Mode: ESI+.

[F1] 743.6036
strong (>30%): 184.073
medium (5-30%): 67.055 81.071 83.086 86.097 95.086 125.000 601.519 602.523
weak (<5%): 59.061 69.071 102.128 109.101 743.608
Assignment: SM 37:2;O2, C42H83N2O6P, [M+H]+; sphingomyelin by its class-specific fragments. Retention 488 s.
Peak formulas, by exact mass: 743.608 C42H84N2O6P+ precursor; 125.000 C2H6O4P+; 109.101 C8H13+; 102.128 C6H16N+; 95.086 C7H11+; 86.097 C5H12N+; 83.086 C6H11+; 81.071 C6H9+; 69.071 C5H9+; 67.055 C5H7+; 59.061 C2H7N2+

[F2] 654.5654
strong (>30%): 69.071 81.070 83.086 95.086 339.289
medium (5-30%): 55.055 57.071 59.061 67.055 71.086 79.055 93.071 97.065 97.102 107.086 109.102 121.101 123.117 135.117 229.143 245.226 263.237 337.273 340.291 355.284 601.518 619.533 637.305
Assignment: Composition C39H76NO6+; not identified further. Retention 505 s.
Peak formulas, by exact mass: 619.533 C39H71O5+ (loss of H2O + NH3); 601.518 C39H69O4+ (loss of 2 H2O + NH3); 355.284 C21H39O4+; 339.289 C21H39O3+; 337.273 C21H37O3+; 263.237 C18H31O+; 245.226 C18H29+; 229.143 C12H21O4+; 135.117 C10H15+; 123.117 C9H15+; 121.101 C9H13+; 109.102 C8H13+; 107.086 C8H11+; 97.102 C7H13+; 97.065 C6H9O+; 95.086 C7H11+; 93.071 C7H9+; 83.086 C6H11+; 81.070 C6H9+; 79.055 C6H7+; 71.086 C5H11+; 69.071 C5H9+; 67.055 C5H7+; 57.071 C4H9+; 55.055 C4H7+

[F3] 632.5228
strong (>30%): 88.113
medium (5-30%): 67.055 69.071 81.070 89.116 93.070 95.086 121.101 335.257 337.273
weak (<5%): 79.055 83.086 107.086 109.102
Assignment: Composition C39H70NO5+; not identified further. Class: Glycerolipids. Retention 514 s.
Peak formulas, by exact mass: 337.273 C21H37O3+; 335.257 C21H35O3+; 121.101 C9H13+; 109.102 C8H13+; 107.086 C8H11+; 95.086 C7H11+; 93.070 C7H9+; 83.086 C6H11+; 81.070 C6H9+; 79.055 C6H7+; 69.071 C5H9+; 67.055 C5H7+

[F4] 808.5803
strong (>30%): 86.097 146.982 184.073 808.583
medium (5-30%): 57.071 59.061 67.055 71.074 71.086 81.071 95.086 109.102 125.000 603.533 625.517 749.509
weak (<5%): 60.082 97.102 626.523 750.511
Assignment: Tentative composition C44H84NNaO8P+. Retention 571 s.
Peak formulas, by exact mass: 808.583 C44H84NNaO8P+ precursor; 749.509 C41H75NaO8P+ (loss of C3H9N); 146.982 C2H5NaO4P+; 109.102 C8H13+; 97.102 C7H13+; 95.086 C7H11+; 86.097 C5H12N+; 81.071 C6H9+; 71.086 C5H11+; 67.055 C5H7+; 60.082 C3H10N+; 57.071 C4H9+

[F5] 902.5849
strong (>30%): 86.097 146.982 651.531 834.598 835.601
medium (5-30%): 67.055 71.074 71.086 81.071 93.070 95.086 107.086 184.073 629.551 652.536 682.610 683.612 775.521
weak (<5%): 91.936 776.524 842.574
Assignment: Composition C49H86NNaO10P+; not identified further. This ion alone may not settle the call. Retention 581 s.
Peak formulas, by exact mass: 146.982 C2H5NaO4P+; 107.086 C8H11+; 95.086 C7H11+; 93.070 C7H9+; 86.097 C5H12N+; 81.071 C6H9+; 71.086 C5H11+; 67.055 C5H7+

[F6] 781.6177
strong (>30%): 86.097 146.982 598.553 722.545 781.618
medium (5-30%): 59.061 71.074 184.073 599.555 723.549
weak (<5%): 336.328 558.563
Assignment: [M+Na]+ of SM 38:1;O2, C43H87N2O6P. Retention 624 s.
Peak formulas, by exact mass: 781.618 C43H87N2NaO6P+ precursor; 722.545 C40H78NNaO6P+ (loss of C3H9N); 336.328 C22H42NO+; 146.982 C2H5NaO4P+; 86.097 C5H12N+; 59.061 C2H7N2+

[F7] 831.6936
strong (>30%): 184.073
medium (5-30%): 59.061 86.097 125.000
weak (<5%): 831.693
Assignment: Composition C47H96N2O7P+; not identified further. This ion alone may not settle the call. Retention 643 s.
Peak formulas, by exact mass: 831.693 C47H96N2O7P+ precursor; 125.000 C2H6O4P+; 86.097 C5H12N+; 59.061 C2H7N2+

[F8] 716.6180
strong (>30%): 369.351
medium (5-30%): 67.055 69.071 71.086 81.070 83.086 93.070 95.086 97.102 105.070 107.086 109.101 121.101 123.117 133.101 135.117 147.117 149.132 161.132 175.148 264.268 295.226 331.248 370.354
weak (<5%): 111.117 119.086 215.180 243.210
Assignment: Composition C45H82NO5+; not identified further. This ion alone may not settle the call. Retention 647 s.
Peak formulas, by exact mass: 369.351 C27H45+; 331.248 C18H35O5+; 295.226 C18H31O3+; 264.268 C18H34N+; 243.210 C18H27+; 215.180 C16H23+; 175.148 C13H19+; 161.132 C12H17+; 149.132 C11H17+; 147.117 C11H15+; 135.117 C10H15+; 133.101 C10H13+; 123.117 C9H15+; 121.101 C9H13+; 119.086 C9H11+; 111.117 C8H15+; 109.101 C8H13+; 107.086 C8H11+; 105.070 C8H9+; 97.102 C7H13+; 95.086 C7H11+; 93.070 C7H9+; 83.086 C6H11+; 81.070 C6H9+; 71.086 C5H11+; 69.071 C5H9+; 67.055 C5H7+

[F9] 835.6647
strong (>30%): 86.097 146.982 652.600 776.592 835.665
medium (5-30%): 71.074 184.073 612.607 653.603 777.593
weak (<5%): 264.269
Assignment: [M+Na]+ of SM 42:2;O2, C47H93N2O6P. Retention 655 s.
Peak formulas, by exact mass: 835.665 C47H93N2NaO6P+ precursor; 776.592 C44H84NNaO6P+ (loss of C3H9N); 264.269 C18H34N+; 86.097 C5H12N+

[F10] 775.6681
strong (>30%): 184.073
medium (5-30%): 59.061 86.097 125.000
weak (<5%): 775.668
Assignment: Fragments are those of a sphingomyelin. Mass fits SM 39:0;O2, C44H91N2O6P, as [M+H]+. Retention 656 s.
Peak formulas, by exact mass: 775.668 C44H92N2O6P+ precursor; 125.000 C2H6O4P+; 86.097 C5H12N+; 59.061 C2H7N2+

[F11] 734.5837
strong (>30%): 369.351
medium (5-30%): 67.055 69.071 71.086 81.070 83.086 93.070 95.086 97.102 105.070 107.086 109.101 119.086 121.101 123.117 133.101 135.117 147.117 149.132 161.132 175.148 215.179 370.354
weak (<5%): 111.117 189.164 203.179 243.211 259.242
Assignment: Composition C42H81NNaO7+; not identified further. This ion alone may not settle the call. Retention 684 s.
Peak formulas, by exact mass: 189.164 C14H21+; 175.148 C13H19+; 161.132 C12H17+; 149.132 C11H17+; 147.117 C11H15+; 135.117 C10H15+; 133.101 C10H13+; 123.117 C9H15+; 121.101 C9H13+; 119.086 C9H11+; 111.117 C8H15+; 109.101 C8H13+; 107.086 C8H11+; 105.070 C8H9+; 97.102 C7H13+; 95.086 C7H11+; 93.070 C7H9+; 83.086 C6H11+; 81.070 C6H9+; 71.086 C5H11+; 69.071 C5H9+; 67.055 C5H7+

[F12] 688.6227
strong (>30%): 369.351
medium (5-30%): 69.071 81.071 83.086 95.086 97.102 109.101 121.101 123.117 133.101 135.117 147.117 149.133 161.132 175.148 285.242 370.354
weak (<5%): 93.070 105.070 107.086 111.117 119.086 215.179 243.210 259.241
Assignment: C44H82NO4+; most likely C44H78O4 as [M+NH4]+. No structure assigned. Class: Steroids and steroid derivatives. Retention 705 s.
Peak formulas, by exact mass: 369.351 C27H45+; 285.242 C17H33O3+; 259.241 C19H31+; 243.210 C18H27+; 215.179 C16H23+; 175.148 C13H19+; 161.132 C12H17+; 149.133 C11H17+; 147.117 C11H15+; 135.117 C10H15+; 133.101 C10H13+; 123.117 C9H15+; 121.101 C9H13+; 119.086 C9H11+; 111.117 C8H15+; 109.101 C8H13+; 107.086 C8H11+; 105.070 C8H9+; 97.102 C7H13+; 95.086 C7H11+; 93.070 C7H9+; 83.086 C6H11+; 81.071 C6H9+; 69.071 C5H9+
Possible structures for C44H78O4 [M+NH4]+ (probability): CCCCCCCCCCCCCC(=O)OC(CO)COC1CCC2(C)C(=CCC3C2CCC2(C)C(C(C)CCCC(C)C)CCC32)C1, p=21%; CCCCCCCCCCCCCC(=O)OCC(O)COC1CCC2(C)C(=CCC3C2CCC2(C)C(C(C)CCCC(C)C)CCC32)C1 (in silico), p=3%; other, p=76%

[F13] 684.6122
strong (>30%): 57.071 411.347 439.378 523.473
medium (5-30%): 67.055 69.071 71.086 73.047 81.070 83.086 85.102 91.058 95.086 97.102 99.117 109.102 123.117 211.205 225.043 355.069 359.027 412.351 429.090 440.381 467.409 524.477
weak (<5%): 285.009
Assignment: [M+NH4]+ of TG 38:0, C41H78O6 (rule-based lipid annotation). Sum composition; the individual chains are not resolved. Retention 708 s.
Peak formulas, by exact mass: 523.473 C33H63O4+; 467.409 C29H55O4+; 439.378 C27H51O4+; 411.347 C25H47O4+; 211.205 C14H27O+; 123.117 C9H15+; 109.102 C8H13+; 99.117 C7H15+; 97.102 C7H13+; 95.086 C7H11+; 85.102 C6H13+; 83.086 C6H11+; 81.070 C6H9+; 71.086 C5H11+; 69.071 C5H9+; 67.055 C5H7+; 57.071 C4H9+

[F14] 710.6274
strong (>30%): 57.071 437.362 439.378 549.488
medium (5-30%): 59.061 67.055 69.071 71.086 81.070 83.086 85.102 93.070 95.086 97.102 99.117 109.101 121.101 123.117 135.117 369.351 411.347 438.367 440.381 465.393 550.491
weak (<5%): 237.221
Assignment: Level 3: TG 40:1 | C43H80O6 | [M+NH4]+. Retention 708 s.
Peak formulas, by exact mass: 549.488 C35H65O4+; 465.393 C29H53O4+; 439.378 C27H51O4+; 437.362 C27H49O4+; 411.347 C25H47O4+; 369.351 C27H45+; 237.221 C16H29O+; 135.117 C10H15+; 123.117 C9H15+; 121.101 C9H13+; 109.101 C8H13+; 99.117 C7H15+; 97.102 C7H13+; 95.086 C7H11+; 93.070 C7H9+; 85.102 C6H13+; 83.086 C6H11+; 81.070 C6H9+; 71.086 C5H11+; 69.071 C5H9+; 67.055 C5H7+; 57.071 C4H9+

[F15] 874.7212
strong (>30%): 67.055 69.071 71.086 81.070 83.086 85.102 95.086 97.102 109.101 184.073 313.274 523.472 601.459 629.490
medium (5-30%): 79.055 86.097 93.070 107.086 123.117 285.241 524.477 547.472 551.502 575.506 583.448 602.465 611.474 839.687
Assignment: Lipid: PC 42:0 (C50H100NO8P, [M+H]+). Retention 719 s.
Peak formulas, by exact mass: 839.687 C50H96O7P+ (loss of H2O + NH3); 629.490 C36H70O6P+; 601.459 C34H66O6P+; 551.502 C35H67O4+; 523.472 C33H63O4+; 313.274 C19H37O3+; 285.241 C17H33O3+; 123.117 C9H15+; 109.101 C8H13+; 107.086 C8H11+; 97.102 C7H13+; 95.086 C7H11+; 93.070 C7H9+; 86.097 C5H12N+; 85.102 C6H13+; 83.086 C6H11+; 81.070 C6H9+; 79.055 C6H7+; 71.086 C5H11+; 69.071 C5H9+; 67.055 C5H7+

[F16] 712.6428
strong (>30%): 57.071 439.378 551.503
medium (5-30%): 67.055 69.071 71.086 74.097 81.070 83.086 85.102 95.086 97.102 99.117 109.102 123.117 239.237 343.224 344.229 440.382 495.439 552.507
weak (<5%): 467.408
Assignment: Composition C43H86NO6+; not identified further. Class: Glycerolipids. Retention 728 s.
Peak formulas, by exact mass: 551.503 C35H67O4+; 495.439 C31H59O4+; 467.408 C29H55O4+; 439.378 C27H51O4+; 239.237 C16H31O+; 123.117 C9H15+; 109.102 C8H13+; 99.117 C7H15+; 97.102 C7H13+; 95.086 C7H11+; 85.102 C6H13+; 83.086 C6H11+; 81.070 C6H9+; 71.086 C5H11+; 69.071 C5H9+; 67.055 C5H7+; 57.071 C4H9+

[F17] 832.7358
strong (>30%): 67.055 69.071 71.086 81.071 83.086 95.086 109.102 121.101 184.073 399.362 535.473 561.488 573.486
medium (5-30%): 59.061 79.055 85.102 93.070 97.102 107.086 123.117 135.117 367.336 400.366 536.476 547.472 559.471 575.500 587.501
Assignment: Level 4: C52H98NO6+. Retention 759 s.
Peak formulas, by exact mass: 573.486 C37H65O4+; 561.488 C36H65O4+; 559.471 C36H63O4+; 547.472 C35H63O4+; 535.473 C34H63O4+; 399.362 C28H47O+; 367.336 C27H43+; 135.117 C10H15+; 123.117 C9H15+; 121.101 C9H13+; 109.102 C8H13+; 107.086 C8H11+; 97.102 C7H13+; 95.086 C7H11+; 93.070 C7H9+; 85.102 C6H13+; 83.086 C6H11+; 81.071 C6H9+; 79.055 C6H7+; 71.086 C5H11+; 69.071 C5H9+; 67.055 C5H7+

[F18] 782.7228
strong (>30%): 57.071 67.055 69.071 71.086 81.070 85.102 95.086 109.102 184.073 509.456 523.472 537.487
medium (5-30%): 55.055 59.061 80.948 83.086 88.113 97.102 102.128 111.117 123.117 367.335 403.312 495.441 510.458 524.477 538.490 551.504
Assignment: Precursor ion composition C48H96NO6+; no structure assigned. Retention 771 s.
Peak formulas, by exact mass: 551.504 C35H67O4+; 537.487 C34H65O4+; 523.472 C33H63O4+; 509.456 C32H61O4+; 495.441 C31H59O4+; 367.335 C27H43+; 123.117 C9H15+; 111.117 C8H15+; 109.102 C8H13+; 102.128 C6H16N+; 97.102 C7H13+; 95.086 C7H11+; 88.113 C5H14N+; 85.102 C6H13+; 83.086 C6H11+; 81.070 C6H9+; 71.086 C5H11+; 69.071 C5H9+; 67.055 C5H7+; 57.071 C4H9+; 55.055 C4H7+

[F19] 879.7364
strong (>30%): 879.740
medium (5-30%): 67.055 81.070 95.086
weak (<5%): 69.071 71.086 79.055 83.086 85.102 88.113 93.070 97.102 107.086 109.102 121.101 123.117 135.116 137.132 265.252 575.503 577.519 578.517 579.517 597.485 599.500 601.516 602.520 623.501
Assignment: C55H100NaO6+; most likely C55H100O6 as [M+Na]+. No structure assigned. Class: Glycerolipids. Retention 785 s.
Peak formulas, by exact mass: 879.740 C55H100NaO6+ precursor; 623.501 C39H68NaO4+; 601.516 C37H70NaO4+; 599.500 C37H68NaO4+; 597.485 C37H66NaO4+; 579.517 C40H67O2+; 137.132 C10H17+; 135.116 C10H15+; 123.117 C9H15+; 121.101 C9H13+; 109.102 C8H13+; 107.086 C8H11+; 97.102 C7H13+; 95.086 C7H11+; 93.070 C7H9+; 85.102 C6H13+; 83.086 C6H11+; 81.070 C6H9+; 79.055 C6H7+; 71.086 C5H11+; 69.071 C5H9+; 67.055 C5H7+

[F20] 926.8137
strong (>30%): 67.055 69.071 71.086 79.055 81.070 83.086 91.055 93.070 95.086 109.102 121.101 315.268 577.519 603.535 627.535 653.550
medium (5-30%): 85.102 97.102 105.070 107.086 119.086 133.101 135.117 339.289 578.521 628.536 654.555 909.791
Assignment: Composition C59H108NO6+; not identified further. Class: Glycerolipids. Retention 790 s.
Peak formulas, by exact mass: 909.791 C59H105O6+ (loss of NH3); 653.550 C43H73O4+; 627.535 C41H71O4+; 603.535 C39H71O4+; 577.519 C37H69O4+; 339.289 C21H39O3+; 315.268 C22H35O+; 135.117 C10H15+; 133.101 C10H13+; 121.101 C9H13+; 119.086 C9H11+; 109.102 C8H13+; 107.086 C8H11+; 105.070 C8H9+; 97.102 C7H13+; 95.086 C7H11+; 93.070 C7H9+; 91.055 C7H7+; 85.102 C6H13+; 83.086 C6H11+; 81.070 C6H9+; 79.055 C6H7+; 71.086 C5H11+; 69.071 C5H9+; 67.055 C5H7+

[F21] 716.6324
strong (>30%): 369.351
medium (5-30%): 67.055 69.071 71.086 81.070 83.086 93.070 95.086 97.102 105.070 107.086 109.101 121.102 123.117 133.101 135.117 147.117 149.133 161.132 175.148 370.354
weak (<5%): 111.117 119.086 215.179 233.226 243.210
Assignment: Composition C47H83NNaO2+; not identified further. This ion alone may not settle the call. Retention 791 s.
Peak formulas, by exact mass: 175.148 C13H19+; 161.132 C12H17+; 149.133 C11H17+; 147.117 C11H15+; 135.117 C10H15+; 133.101 C10H13+; 123.117 C9H15+; 121.102 C9H13+; 119.086 C9H11+; 111.117 C8H15+; 109.101 C8H13+; 107.086 C8H11+; 105.070 C8H9+; 97.102 C7H13+; 95.086 C7H11+; 93.070 C7H9+; 83.086 C6H11+; 81.070 C6H9+; 71.086 C5H11+; 69.071 C5H9+; 67.055 C5H7+

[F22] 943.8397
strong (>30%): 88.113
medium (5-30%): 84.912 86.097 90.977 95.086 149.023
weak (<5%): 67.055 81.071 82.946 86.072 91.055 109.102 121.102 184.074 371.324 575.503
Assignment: Composition C59H111N2O6+; not identified further. This ion alone may not settle the call. Retention 796 s.
Peak formulas, by exact mass: 149.023 C8H5O3+; 121.102 C9H13+; 109.102 C8H13+; 95.086 C7H11+; 91.055 C7H7+; 88.113 C5H14N+; 86.097 C5H12N+; 81.071 C6H9+; 67.055 C5H7+

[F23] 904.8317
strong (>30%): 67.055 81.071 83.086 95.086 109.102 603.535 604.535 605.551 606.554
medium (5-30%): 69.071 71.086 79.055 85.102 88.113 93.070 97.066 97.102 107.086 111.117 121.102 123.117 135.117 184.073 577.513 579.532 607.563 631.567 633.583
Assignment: Composition C57H110NO6+; not identified further. Class: Glycerolipids. Retention 818 s.
Peak formulas, by exact mass: 633.583 C41H77O4+; 631.567 C41H75O4+; 605.551 C39H73O4+; 604.535 C38H70NO4+; 603.535 C39H71O4+; 135.117 C10H15+; 123.117 C9H15+; 121.102 C9H13+; 111.117 C8H15+; 109.102 C8H13+; 107.086 C8H11+; 97.102 C7H13+; 97.066 C6H9O+; 95.086 C7H11+; 93.070 C7H9+; 85.102 C6H13+; 83.086 C6H11+; 81.071 C6H9+; 79.055 C6H7+; 71.086 C5H11+; 69.071 C5H9+; 67.055 C5H7+

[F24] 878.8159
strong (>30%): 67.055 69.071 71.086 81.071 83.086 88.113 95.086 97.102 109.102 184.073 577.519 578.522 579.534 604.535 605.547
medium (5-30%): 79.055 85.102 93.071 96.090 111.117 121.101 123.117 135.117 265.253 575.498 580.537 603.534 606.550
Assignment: Precursor ion composition C55H108NO6+; no structure assigned. Retention 818 s.
Peak formulas, by exact mass: 579.534 C37H71O4+; 577.519 C37H69O4+; 265.253 C18H33O+; 135.117 C10H15+; 123.117 C9H15+; 121.101 C9H13+; 111.117 C8H15+; 109.102 C8H13+; 97.102 C7H13+; 95.086 C7H11+; 93.071 C7H9+; 88.113 C5H14N+; 85.102 C6H13+; 83.086 C6H11+; 81.071 C6H9+; 79.055 C6H7+; 71.086 C5H11+; 69.071 C5H9+; 67.055 C5H7+

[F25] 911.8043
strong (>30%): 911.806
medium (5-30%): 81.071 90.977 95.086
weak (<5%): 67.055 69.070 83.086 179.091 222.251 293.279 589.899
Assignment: Tentative composition C57H108NaO6+. Retention 828 s.
Peak formulas, by exact mass: 911.806 C57H108NaO6+ precursor; 179.091 C7H15O5+; 95.086 C7H11+; 83.086 C6H11+; 81.071 C6H9+; 69.070 C5H9+; 67.055 C5H7+

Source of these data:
Organism or sample type: Homo sapiens
Study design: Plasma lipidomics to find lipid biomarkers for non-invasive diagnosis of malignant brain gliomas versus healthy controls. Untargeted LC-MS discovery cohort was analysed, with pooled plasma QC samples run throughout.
Extract: chloroform/methanol (2:1)
Material: plasma
Project: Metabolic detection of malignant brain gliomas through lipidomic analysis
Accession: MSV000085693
